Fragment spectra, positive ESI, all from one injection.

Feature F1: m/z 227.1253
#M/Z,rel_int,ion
114.0661,100,C4H8N3O+
115.0692,4,
142.0868,14,
What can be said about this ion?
Composition C8H15N6O2+; not identified further. Observed at 16 s.

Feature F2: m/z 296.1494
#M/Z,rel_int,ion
84.0452,15,C4H6NO+
85.0288,100,C4H5O2+
86.0316,10,
103.0537,7,C8H7+
107.0498,69,C7H7O+
108.0521,6,
114.0669,14,
120.0811,51,C8H10N+
144.1029,26,C7H14NO2+
174.0541,5,
186.0894,6,
187.0939,8,
237.0766,20,C12H13O5+
296.1483,41,C15H22NO5+ (precursor)
Which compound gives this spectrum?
Composition C15H22NO5+; not identified further. Observed at 74 s.
Ranked candidates for C15H21NO5 [M+H]+: 0.18 4-hydroxyphenylacetoylcarnitine, C[N+](C)(C)CC(CC(=O)[O-])OC(=O)Cc1ccc(O)cc1; 0.82 other

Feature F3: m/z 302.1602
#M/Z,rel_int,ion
71.0501,8,C4H7O+
84.0461,8,
85.0285,44,C4H5O2+
113.0591,14,C6H9O2+
125.0597,20,C7H9O2+
126.0551,100,C6H8NO2+
127.0552,7,C10H7+
129.0546,14,C6H9O3+
141.0174,7,C6H5O4+
141.0575,8,
143.1189,8,
144.1025,13,C7H14NO2+
197.0800,22,
302.1592,29,C14H24NO6+ (precursor)
Annotation?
Level 3: CAR 7:2;O2 | C14H23NO6 | [M+H]+. Observed at 42 s.

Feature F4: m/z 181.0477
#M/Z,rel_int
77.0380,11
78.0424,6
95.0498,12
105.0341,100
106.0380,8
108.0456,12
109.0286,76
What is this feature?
Unassigned. Observed at 75 s.

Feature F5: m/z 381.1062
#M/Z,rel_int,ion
202.0478,100,C9H9NNaO3+
203.0508,11,
295.1032,17,
What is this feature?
Composition C18H18N2NaO6+; not identified further. Class: Benzene and substituted derivatives. Observed at 79 s.

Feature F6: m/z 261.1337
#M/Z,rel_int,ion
85.0282,50,C4H5O2+
91.0538,39,C7H7+
105.0698,45,C8H9+
119.0860,79,C9H11+
125.0606,49,C7H9O2+
133.1006,54,C10H13+
137.0974,35,
143.0726,30,
147.0802,70,C10H11O+
160.0753,27,
161.0966,100,C11H13O+
165.0910,67,C10H13O2+
183.1016,31,C10H15O3+
189.0919,37,C12H13O2+
Best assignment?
C12H21O6+; most likely C12H20O6 as [M+H]+. No structure assigned. Observed at 171 s.

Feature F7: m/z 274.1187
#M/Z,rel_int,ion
85.0288,24,C4H5O2+
91.0534,5,C7H7+
95.0597,8,C5H7N2+
110.0714,100,C5H8N3+
137.0600,6,C8H9O2+
146.0595,4,C9H8NO+
149.0653,4,
151.0013,5,
156.0771,29,C6H10N3O2+
228.1116,5,
274.1201,6,C14H16N3O3+ (precursor)
Annotation?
C14H16N3O3+; most likely C14H15N3O3 as [M+H]+. No structure assigned. Class: Carboxylic acids and derivatives. Observed at 46 s.
Ranked candidates for C14H15N3O3 [M+H]+: 0.48 O=C(Cc1ccccc1)NC(Cc1cnc[nH]1)C(=O)O; 0.52 other

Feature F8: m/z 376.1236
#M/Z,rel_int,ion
85.0297,6,
93.0331,12,C6H5O+
111.0443,42,C6H7O2+
113.0229,5,C5H5O3+
137.0235,10,C7H5O3+
139.0750,15,C8H11O2+
140.0799,5,
165.0558,46,
173.0896,5,
183.0651,100,C9H11O4+
183.0986,5,
184.0712,12,
188.0722,14,
317.2075,5,
Best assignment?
C15H22NO10+; most likely C15H18O10 as [M+NH4]+. No structure assigned. Observed at 119 s.

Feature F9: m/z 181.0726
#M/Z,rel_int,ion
83.0612,11,C4H7N2+
108.0560,12,C5H6N3+
110.0716,31,C5H8N3+
113.0342,13,C4H5N2O2+
122.0587,16,C5H6N4+•
123.0430,14,C5H5N3O+•
135.0668,9,C6H7N4+
137.0809,12,
138.0663,100,C6H8N3O+
139.0687,6,
163.0620,17,C7H7N4O+
181.0728,55,C7H9N4O2+ (precursor)
Annotation?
Level 2: Theobromine | C7H8N4O2 | [M+H]+ | Cn1cnc2c1c(=O)[nH]c(=O)n2C. Class: Organoheterocyclic compounds / Imidazopyrimidines. Observed at 33 s.

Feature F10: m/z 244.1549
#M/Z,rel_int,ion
85.0288,28,C4H5O2+
91.0535,8,C7H7+
118.0659,47,C8H8N+
142.0655,6,C10H8N+
143.0718,11,
144.0816,31,C10H10N+
146.0608,100,C9H8NO+
155.0596,6,
170.0611,13,
185.0806,6,C9H13O4+
188.0700,33,
Identity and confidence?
Composition C12H22NO4+; not identified further. Class: Fatty Acyls. Observed at 66 s.

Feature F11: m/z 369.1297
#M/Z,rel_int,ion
130.0650,100,C9H8N+
131.0674,9,
176.0708,55,C10H10NO2+
177.0734,9,
193.0505,11,C10H9O4+
195.1127,7,C10H15N2O2+
What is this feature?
C16H21N2O8+; most likely C16H17NO8 as [M+NH4]+. No structure assigned. Observed at 161 s.
Ranked candidates for C16H17NO8 [M+NH4]+: 0.13 O=C(O)Cc1cn(C2OC(C(=O)O)C(O)C(O)C2O)c2ccccc12 (in silico); 0.05 Indolylacetylglucuronide, O=C(Cc1c[nH]c2ccccc12)OC1OC(C(=O)O)C(O)C(O)C1O; 0.82 other

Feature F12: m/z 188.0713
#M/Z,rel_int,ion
91.0554,8,
115.0556,15,
116.0551,17,
117.0589,9,
118.0653,72,C8H8N+
120.0806,12,
142.0653,17,C10H8N+
143.0735,57,C10H9N+•
144.0431,50,
144.0816,19,C10H10N+
146.0600,25,C9H8NO+
162.0545,100,C9H8NO2+
170.0600,7,C11H8NO+
186.0528,7,
Annotation?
Composition C11H10NO2+; not identified further. Observed at 81 s.

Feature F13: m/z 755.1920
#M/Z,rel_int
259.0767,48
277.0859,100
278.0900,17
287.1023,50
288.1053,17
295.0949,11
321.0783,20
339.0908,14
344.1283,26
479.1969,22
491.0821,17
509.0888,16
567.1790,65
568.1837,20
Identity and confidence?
Unknown. Observed at 95 s.

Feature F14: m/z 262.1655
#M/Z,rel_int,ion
85.0287,100,C4H5O2+
86.0320,8,
99.0453,11,
114.0676,5,
144.1020,20,C7H14NO2+
145.0508,11,
167.0569,5,
260.1496,5,
262.1655,28,C12H24NO5+ (precursor)
What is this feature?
acylcarnitine; CAR 5:0;O; C12H23NO5; [M+H]+. Observed at 24 s.

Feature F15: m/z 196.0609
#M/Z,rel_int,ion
92.0496,11,C6H6N+
111.0440,10,C6H7O2+
112.0399,8,C5H6NO2+
120.0446,40,C7H6NO+
121.0293,100,C7H5O2+
122.0310,10,
140.0446,9,
What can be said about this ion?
C9H10NO4+; most likely C9H9NO4 as [M+H]+. No structure assigned. Class: Benzene and substituted derivatives. Observed at 40 s.
Ranked candidates for C9H9NO4 [M+H]+: 0.09 Salicyluric acid, O=C(O)CNC(=O)c1ccccc1O; 0.05 4-Hydroxyhippuric acid, O=C(O)CNC(=O)c1ccc(O)cc1; 0.04 m-Hydroxyhippuric acid, O=C(O)CNC(=O)c1cccc(O)c1; 0.82 other

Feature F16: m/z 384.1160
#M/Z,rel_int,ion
120.0451,7,
121.0278,11,
132.0463,7,
136.0619,15,C5H6N5+
162.0776,22,C7H8N5+
181.0722,11,
182.0787,8,
188.0562,15,
192.0546,12,
197.0677,9,
206.0699,11,
234.0593,14,C6H10N4O6+•
252.0739,100,C9H10N5O4+
253.0768,19,
Best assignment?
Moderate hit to S-N6-succinyladenosine, O=C(O)CC(Nc1ncnc2c1ncn2C1OC(CO)C(O)C1O)C(=O)O; C14H17N5O8 as [M+H]+. The formula is firmer than the structure. Belongs to Nucleosides, nucleotides, and analogues / Purine nucleosides. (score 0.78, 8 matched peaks). Observed at 41 s.

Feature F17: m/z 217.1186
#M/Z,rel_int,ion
70.0655,61,C4H8N+
84.0446,78,C4H6NO+
84.0814,36,C5H10N+
85.0287,100,C4H5O2+
111.0908,13,C6H11N2+
112.0755,65,C6H10NO+
115.0867,21,C5H11N2O+
116.0695,17,
121.0650,14,C8H9O+
126.0925,13,
129.1019,31,C6H13N2O+
130.0496,87,C5H8NO3+
144.1015,28,C7H14NO2+
158.0800,50,
What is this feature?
C9H17N2O4+; most likely C9H16N2O4 as [M+H]+. No structure assigned. Class: Carboxylic acids and derivatives. Observed at 23 s.
Ranked candidates for C9H16N2O4 [M+H]+: 0.21 N-acetyltheanine, CCNC(=O)CCC(NC(C)=O)C(=O)O; 0.79 other

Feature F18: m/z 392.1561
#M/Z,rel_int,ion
107.0859,10,C8H11+
113.0249,4,
119.0852,10,C9H11+
135.0801,25,C9H11O+
137.0961,17,C9H13O+
147.0788,5,
163.0757,100,C10H11O2+
164.0787,10,
165.0900,5,
181.0858,38,C10H13O3+
183.1011,8,C10H15O3+
201.1146,7,
235.1183,7,C10H19O6+
Which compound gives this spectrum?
C16H26NO10+; most likely C16H22O10 as [M+NH4]+. No structure assigned. Observed at 189 s.

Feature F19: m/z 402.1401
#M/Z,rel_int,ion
114.0682,5,
121.0663,9,
123.0447,13,C7H7O2+
131.0486,20,C9H7O+
147.0446,10,C9H7O2+
149.0602,100,C9H9O2+
150.0644,13,
163.0771,9,
171.1378,5,C10H19O2+
191.0714,21,C11H11O3+
207.0675,6,
209.0804,41,C11H13O4+
210.0841,8,
225.1146,10,
Which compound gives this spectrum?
C17H24NO10+; most likely C17H20O10 as [M+NH4]+. No structure assigned. Observed at 138 s.
Ranked candidates for C17H20O10 [M+NH4]+: 0.18 O=C1CCC(Cc2ccc(O)c(OC3OC(C(=O)O)C(O)C(O)C3O)c2)O1; 0.10 O=C1CCC(Cc2ccc(OC3OC(C(=O)O)C(O)C(O)C3O)c(O)c2)O1; 0.72 other

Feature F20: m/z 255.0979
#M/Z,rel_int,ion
81.0344,27,C5H5O+
84.0449,45,C4H6NO+
84.0824,8,
85.0289,40,C4H5O2+
94.0650,6,C6H8N+
95.0109,6,
109.0275,25,
120.0793,7,
121.0273,18,
126.0546,10,C6H8NO2+
130.0499,100,C5H8NO3+
137.0446,7,C4H9O5+
148.1120,33,C10H14N+
175.1234,10,
Best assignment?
Composition C11H15N2O5+; not identified further. Class: Carboxylic acids and derivatives. Observed at 32 s.

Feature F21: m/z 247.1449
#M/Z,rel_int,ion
118.0653,45,C8H8N+
142.0638,7,
143.0737,12,C10H9N+•
144.0808,37,C10H10N+
146.0599,100,C9H8NO+
147.0634,5,
170.0594,11,C11H8NO+
188.0706,36,C11H10NO2+
What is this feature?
Composition C14H19N2O2+; not identified further. Class: Carboxylic acids and derivatives. Observed at 68 s.

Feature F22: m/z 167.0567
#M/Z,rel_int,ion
96.0560,8,C4H6N3+
110.0346,8,C4H4N3O+
120.0819,4,
124.0508,100,C5H6N3O+
125.0544,7,
149.0453,10,C6H5N4O+
150.0300,18,C6H4N3O2+
167.0565,36,C6H7N4O2+ (precursor)
Best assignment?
Composition C6H7N4O2+; not identified further. Observed at 24 s.

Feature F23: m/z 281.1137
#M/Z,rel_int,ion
84.0448,33,C4H6NO+
85.0481,5,
107.0493,69,C7H7O+
108.0520,7,
114.0677,10,
120.0797,10,
129.0663,9,C5H9N2O2+
130.0501,100,C5H8NO3+
131.0528,6,
132.0654,7,
147.0769,7,C5H11N2O3+
152.0712,12,C8H10NO2+
153.0053,5,
196.0475,5,
What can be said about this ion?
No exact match. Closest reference: a known compound, NC(=O)CCC(NC(=O)CCc1ccccc1)C(=O)O ([M+H]+ 279.1339), shifted by +1.9793 (+O -CH2). (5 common, 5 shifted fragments) Formula C13H16N2O5, [M+H]+. The scaffold is a hypothesis. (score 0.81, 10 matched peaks). Observed at 37 s.

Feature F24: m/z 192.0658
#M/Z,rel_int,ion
89.0386,5,C7H5+
116.0492,11,C8H6N+
117.0566,6,
118.0653,14,C8H8N+
119.0485,9,C8H7O+
144.0444,13,C9H6NO+
146.0603,100,C9H8NO+
147.0642,10,
162.0553,38,C9H8NO2+
163.0591,6,
Best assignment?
C10H10NO3+; most likely C10H9NO3 as [M+H]+. No structure assigned. Class: Indoles and derivatives. Observed at 69 s.

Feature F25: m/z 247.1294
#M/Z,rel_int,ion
70.0662,7,
72.0803,24,C4H10N+
84.0452,100,C4H6NO+
102.0555,10,C4H8NO2+
118.0880,16,
125.0701,28,
130.0530,16,C8H6N2+•
132.0656,7,C5H10NO3+
136.0617,35,
156.1015,24,C8H14NO2+
162.0268,7,
181.0985,42,
184.0971,50,C9H14NO3+
230.1027,19,C10H16NO5+
Identity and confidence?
C10H19N2O5+; most likely C10H18N2O5 as [M+H]+. No structure assigned. Class: Carboxylic acids and derivatives. Observed at 27 s.
Ranked candidates for C10H18N2O5 [M+H]+: 0.23 gamma-glutamylvaline, CC(C)C(NC(=O)CCC(N)C(=O)O)C(=O)O; 0.04 2-amino-5-[[(1S)-1-carboxybutyl]amino]-5-oxopentanoic acid, CCCC(NC(=O)CCC(N)C(=O)O)C(=O)O; 0.73 other

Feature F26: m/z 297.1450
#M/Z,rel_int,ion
84.0808,9,C5H10N+
91.0536,8,C7H7+
120.0797,7,
134.0964,100,C9H12N+
135.0966,10,
146.0967,12,C10H12N+
162.0923,8,C10H12NO+
174.0906,9,C11H12NO+
192.1028,47,C11H14NO2+
193.1048,10,
197.1287,27,C10H17N2O2+
209.1266,10,
211.0320,10,
295.1524,9,
Annotation?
C14H21N2O5+; most likely C14H20N2O5 as [M+H]+. No structure assigned. Class: Carboxylic acids and derivatives. Observed at 179 s.
Ranked candidates for C14H20N2O5 [M+H]+: 0.11 CC(=O)NC(CCCCn1cccc1C(=O)CO)C(=O)O (in silico); 0.03 CC(=O)NC(CCCCn1c(C=O)ccc1CO)C(=O)O (in silico); 0.86 other

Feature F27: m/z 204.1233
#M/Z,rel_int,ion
84.0807,7,C5H10N+
85.0289,100,C4H5O2+
100.0755,17,C5H10NO+
126.0897,4,
144.1021,14,C7H14NO2+
204.1230,5,C9H18NO4+ (precursor)
What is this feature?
Composition C9H18NO4+; not identified further. Observed at 19 s.

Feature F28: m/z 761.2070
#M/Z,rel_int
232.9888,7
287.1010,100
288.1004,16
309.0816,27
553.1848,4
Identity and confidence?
Unknown. Observed at 100 s.

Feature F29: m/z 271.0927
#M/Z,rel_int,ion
84.0841,9,
85.0300,6,
100.0748,10,
114.0661,8,
122.0243,71,C6H4NO2+
139.0511,100,C6H7N2O2+
140.0350,89,C6H6NO3+
141.0401,7,
145.0631,12,
152.0705,7,C8H10NO2+
160.0966,16,
164.0793,7,
177.0928,6,
180.0112,22,
What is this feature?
C11H15N2O6+; most likely C11H14N2O6 as [M+H]+. No structure assigned. Observed at 25 s.
Ranked candidates for C11H14N2O6 [M+H]+: 0.25 NC(=O)c1cccn(C2OC(CO)C(O)C2O)c1=O; 0.07 1 Beta-ribofuranosylpyridin-4-one 3-carboxamide, NC(=O)c1cn(C2OC(CO)C(O)C2O)ccc1=O; 0.68 other

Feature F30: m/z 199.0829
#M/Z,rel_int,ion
111.0437,7,
139.0374,16,C5H5N3O2+•
155.0561,7,C5H7N4O2+
156.0643,100,C5H8N4O2+•
157.0690,8,
171.0887,17,C6H11N4O2+
Which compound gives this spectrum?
C7H11N4O3+; most likely C7H10N4O3 as [M+H]+. No structure assigned. Observed at 21 s.
Ranked candidates for C7H10N4O3 [M+H]+: 0.06 CN(C=O)c1c(N)[nH]c(=O)n(C)c1=O; 0.04 CNc1[nH]c(=O)[nH]c(=O)c1N(C)C=O; 0.04 6-Amino-5-(N-methylformylamino)-1-methyluracil, CN(C=O)c1c(N)n(C)c(=O)[nH]c1=O; 0.86 other

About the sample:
Species: Homo sapiens
MS platform: maXis
Material: urine
Treatment: flash freeze
Data set: Urine Storage Study 5.16.22
Repository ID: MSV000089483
